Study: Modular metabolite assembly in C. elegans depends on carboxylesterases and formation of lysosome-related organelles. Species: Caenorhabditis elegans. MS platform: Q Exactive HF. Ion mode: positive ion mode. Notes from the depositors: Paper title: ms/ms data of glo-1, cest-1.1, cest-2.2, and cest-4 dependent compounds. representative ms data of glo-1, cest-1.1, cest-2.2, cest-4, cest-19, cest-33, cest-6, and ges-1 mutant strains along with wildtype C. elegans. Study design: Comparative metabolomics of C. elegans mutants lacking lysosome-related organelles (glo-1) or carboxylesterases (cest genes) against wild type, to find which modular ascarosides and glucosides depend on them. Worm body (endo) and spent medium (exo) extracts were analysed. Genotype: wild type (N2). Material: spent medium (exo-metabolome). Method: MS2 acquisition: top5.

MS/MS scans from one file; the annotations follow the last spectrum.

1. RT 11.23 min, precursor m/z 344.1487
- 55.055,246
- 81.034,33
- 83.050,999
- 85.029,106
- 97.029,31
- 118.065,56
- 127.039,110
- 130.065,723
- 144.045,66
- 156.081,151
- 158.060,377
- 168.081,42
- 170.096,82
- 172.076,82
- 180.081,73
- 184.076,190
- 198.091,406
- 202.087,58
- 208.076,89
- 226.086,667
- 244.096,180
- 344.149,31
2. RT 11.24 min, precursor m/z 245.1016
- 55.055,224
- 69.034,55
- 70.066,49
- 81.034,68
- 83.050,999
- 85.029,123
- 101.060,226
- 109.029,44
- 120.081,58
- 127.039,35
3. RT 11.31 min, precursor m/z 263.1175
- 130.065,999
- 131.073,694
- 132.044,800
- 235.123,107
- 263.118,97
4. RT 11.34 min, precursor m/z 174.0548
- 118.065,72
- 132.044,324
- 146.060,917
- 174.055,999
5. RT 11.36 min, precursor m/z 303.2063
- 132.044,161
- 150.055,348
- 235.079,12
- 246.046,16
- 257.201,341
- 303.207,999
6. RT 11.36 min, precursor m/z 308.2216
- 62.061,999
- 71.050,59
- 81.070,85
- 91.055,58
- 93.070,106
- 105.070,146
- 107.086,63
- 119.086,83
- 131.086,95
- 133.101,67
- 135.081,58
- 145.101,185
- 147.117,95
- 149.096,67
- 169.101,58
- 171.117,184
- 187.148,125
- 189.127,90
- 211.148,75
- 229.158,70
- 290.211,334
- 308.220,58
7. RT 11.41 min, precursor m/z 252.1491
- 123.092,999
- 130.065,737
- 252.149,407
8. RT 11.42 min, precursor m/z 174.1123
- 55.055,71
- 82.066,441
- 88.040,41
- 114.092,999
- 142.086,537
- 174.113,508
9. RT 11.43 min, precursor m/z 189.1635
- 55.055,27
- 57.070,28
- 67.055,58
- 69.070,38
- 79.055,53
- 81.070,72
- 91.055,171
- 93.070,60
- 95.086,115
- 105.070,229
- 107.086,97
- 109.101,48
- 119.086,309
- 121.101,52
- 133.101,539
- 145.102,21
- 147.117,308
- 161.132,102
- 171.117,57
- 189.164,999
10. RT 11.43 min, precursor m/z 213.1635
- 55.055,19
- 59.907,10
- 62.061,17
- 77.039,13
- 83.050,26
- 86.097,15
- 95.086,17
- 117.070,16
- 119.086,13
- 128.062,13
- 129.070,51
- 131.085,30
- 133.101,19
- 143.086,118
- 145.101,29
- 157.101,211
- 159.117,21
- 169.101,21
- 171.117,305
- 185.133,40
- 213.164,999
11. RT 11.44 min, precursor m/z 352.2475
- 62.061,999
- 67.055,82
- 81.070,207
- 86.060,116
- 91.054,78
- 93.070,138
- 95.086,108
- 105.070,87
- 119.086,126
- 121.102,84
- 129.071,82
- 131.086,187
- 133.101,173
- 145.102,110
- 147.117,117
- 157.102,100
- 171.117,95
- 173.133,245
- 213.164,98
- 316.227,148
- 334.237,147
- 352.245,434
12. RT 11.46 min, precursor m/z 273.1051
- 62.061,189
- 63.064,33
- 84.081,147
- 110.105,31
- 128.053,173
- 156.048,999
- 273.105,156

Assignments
1 (344.1487): Tentative composition C19H22NO5+.
Peak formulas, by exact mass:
344.149 precursor
226.086 C14H12NO2+
208.076 C14H10NO+
202.087 C12H12NO2+
198.091 C13H12NO+
184.076 C12H10NO+
180.081 C13H10N+
172.076 C11H10NO+
170.096 C12H12N+
168.081 C12H10N+
158.060 C10H8NO+
156.081 C11H10N+
144.045 C9H6NO+
130.065 C9H8N+
127.039 C6H7O3+
118.065 C8H8N+
85.029 C4H5O2+
83.050 C5H7O+
55.055 C4H7+
2 (245.1016): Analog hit: 2-methyl-3-[(2S,3R,4S,5S,6R)-3,4,5-trihydroxy-6-(hydroxymethyl)oxan-2-yl]oxypyran-4-one | Cc1occc(=O)c1OC1OC(CO)C(O)C(O)C1O | [M+H]+ | delta -43.9898 | -CO2. So [M+H]+ of C11H16O6. Most simply a carboxyl group missing, position undetermined. The scaffold is a hypothesis.
Peak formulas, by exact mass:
127.039 C6H7O3+
109.029 C6H5O2+
101.060 C5H9O2+
85.029 C4H5O2+
83.050 C5H7O+
81.034 C5H5O+
69.034 C4H5O+
3 (263.1175): Ion C17H15N2O+, likely [M+H]+ of C17H14N2O; structure open.
Ranked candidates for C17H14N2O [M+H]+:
3-(1-methylindol-3-yl)-1,3-dihydroindol-2-one, Cn1cc(C2C(=O)Nc3ccccc32)c2ccccc21: 0.17
Cc1[nH]c2ccccc2c1C1C(=O)Nc2ccccc21 (in silico): 0.15
other: 0.68
Peak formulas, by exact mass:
263.118 precursor
235.123 C16H15N2+
132.044 C8H6NO+
131.073 C9H9N+•
130.065 C9H8N+
4 (174.0548): Ion formula C10H8NO2+; adduct and structure open.
Peak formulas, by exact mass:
174.055 precursor
146.060 C9H8NO+
132.044 C8H6NO+
118.065 C8H8N+
5 (303.2063): Ion formula C18H27N2O2+; adduct and structure open.
Peak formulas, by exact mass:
303.207 precursor
150.055 C8H8NO2+
132.044 C8H6NO+
6 (308.2216): Ion formula C18H30NO3+; adduct and structure open.
Peak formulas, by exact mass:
308.220 precursor
229.158 C16H21O+
211.148 C16H19+
189.127 C13H17O+
187.148 C14H19+
169.101 C13H13+
149.096 C10H13O+
147.117 C11H15+
145.101 C11H13+
135.081 C9H11O+
133.101 C10H13+
131.086 C10H11+
119.086 C9H11+
107.086 C8H11+
105.070 C8H9+
93.070 C7H9+
91.055 C7H7+
81.070 C6H9+
71.050 C4H7O+
62.061 C2H8NO+
7 (252.1491): Ion C16H18N3+, likely [M+H]+ of C16H17N3; structure open.
Peak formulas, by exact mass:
252.149 precursor
130.065 C9H8N+
123.092 C7H11N2+
8 (174.1123): Formula only (level 4): C8H15NO3, [M+H]+.
Peak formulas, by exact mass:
174.113 precursor
142.086 C7H12NO2+
114.092 C6H12NO+
88.040 C3H6NO2+
82.066 C5H8N+
55.055 C4H7+
9 (189.1635): Ion formula C14H21+; adduct and structure open.
Peak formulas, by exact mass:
189.164 precursor
161.132 C12H17+
147.117 C11H15+
133.101 C10H13+
121.101 C9H13+
119.086 C9H11+
109.101 C8H13+
107.086 C8H11+
105.070 C8H9+
95.086 C7H11+
93.070 C7H9+
91.055 C7H7+
81.070 C6H9+
79.055 C6H7+
69.070 C5H9+
67.055 C5H7+
57.070 C4H9+
55.055 C4H7+
10 (213.1635): Ion formula C16H21+; adduct and structure open.
Peak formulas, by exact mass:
213.164 precursor
185.133 C14H17+
171.117 C13H15+
169.101 C13H13+
159.117 C12H15+
157.101 C12H13+
145.101 C11H13+
143.086 C11H11+
133.101 C10H13+
131.085 C10H11+
129.070 C10H9+
119.086 C9H11+
117.070 C9H9+
95.086 C7H11+
77.039 C6H5+
55.055 C4H7+
11 (352.2475): Ion formula C20H34NO4+; adduct and structure open.
Peak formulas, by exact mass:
173.133 C13H17+
171.117 C13H15+
157.102 C12H13+
147.117 C11H15+
145.102 C11H13+
133.101 C10H13+
131.086 C10H11+
129.071 C10H9+
121.102 C9H13+
119.086 C9H11+
105.070 C8H9+
95.086 C7H11+
93.070 C7H9+
91.054 C7H7+
86.060 C4H8NO+
81.070 C6H9+
67.055 C5H7+
62.061 C2H8NO+
12 (273.1051): Ion formula C15H17N2OS+; adduct and structure open.
Peak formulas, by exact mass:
273.105 precursor
156.048 C7H10NOS+
128.053 C6H10NS+
84.081 C5H10N+
62.061 C2H8NO+
